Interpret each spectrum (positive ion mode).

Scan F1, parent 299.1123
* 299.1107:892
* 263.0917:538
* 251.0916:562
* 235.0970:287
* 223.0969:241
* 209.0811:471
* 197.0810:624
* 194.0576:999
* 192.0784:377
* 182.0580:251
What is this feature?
No confident match or formula. RT = 2.0 min

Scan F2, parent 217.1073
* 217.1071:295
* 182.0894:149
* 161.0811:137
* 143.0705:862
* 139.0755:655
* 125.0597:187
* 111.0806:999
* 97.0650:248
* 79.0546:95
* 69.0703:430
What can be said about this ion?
Ion formula probably C10H17O5+. RT = 2.1 min

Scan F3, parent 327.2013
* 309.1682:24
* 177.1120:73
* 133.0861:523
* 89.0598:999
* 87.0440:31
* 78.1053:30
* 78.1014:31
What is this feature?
Best structure, with high confidence: heptaethylene glycol, OCCOCCOCCOCCOCCOCCOCCO (C14H30O8, [M+H]+). Class: Organooxygen compounds. RT = 2.1 min.
Ranked candidates for C14H30O8 [M+H]+: heptaethylene glycol, OCCOCCOCCOCCOCCOCCOCCO: 97%; not listed: 3%

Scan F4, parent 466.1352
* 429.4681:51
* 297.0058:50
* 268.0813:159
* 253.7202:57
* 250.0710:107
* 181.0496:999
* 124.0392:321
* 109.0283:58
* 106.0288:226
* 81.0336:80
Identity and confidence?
Composition C21H24NO11+; not identified further. RT = 2.3 min

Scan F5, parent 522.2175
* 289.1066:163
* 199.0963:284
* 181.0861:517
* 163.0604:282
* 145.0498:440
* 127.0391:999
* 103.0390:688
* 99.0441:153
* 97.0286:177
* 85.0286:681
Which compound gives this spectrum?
Ion C22H36NO13+, likely [M+NH4]+ of C22H32O13; structure open. RT = 2.3 min

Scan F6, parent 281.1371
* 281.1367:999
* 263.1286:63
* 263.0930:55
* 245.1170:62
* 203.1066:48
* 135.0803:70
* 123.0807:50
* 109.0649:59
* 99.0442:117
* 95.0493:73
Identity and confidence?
Composition C13H22NaO5+; not identified further. Another ion of the same compound would help confirm this. RT = 2.4 min

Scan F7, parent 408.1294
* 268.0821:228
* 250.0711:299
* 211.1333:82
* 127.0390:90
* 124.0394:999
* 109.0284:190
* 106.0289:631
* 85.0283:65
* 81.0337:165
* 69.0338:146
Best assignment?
Ion C19H22NO9+, likely [M+H]+ of C19H21NO9; structure open. Class: Organooxygen compounds. RT = 2.4 min.
Ranked candidates for C19H21NO9 [M+H]+: COc1cc(O)ccc1OC1OC(COC(=O)c2cccnc2)C(O)C(O)C1O (in silico): 10%; COc1cc(OC2OC(COC(=O)c3cccnc3)C(O)C(O)C2O)ccc1O (in silico): 4%; not listed: 86%

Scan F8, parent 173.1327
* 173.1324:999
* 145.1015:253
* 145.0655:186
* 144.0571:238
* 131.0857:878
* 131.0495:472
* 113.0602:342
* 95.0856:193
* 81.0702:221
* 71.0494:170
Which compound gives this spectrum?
Composition C13H17+; not identified further. RT = 2.4 min

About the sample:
Sample origin: Homo sapiens
Instrument: Q Exactive
Run details: material: skin swab
Dataset: Pharm vs Control Skin study
MassIVE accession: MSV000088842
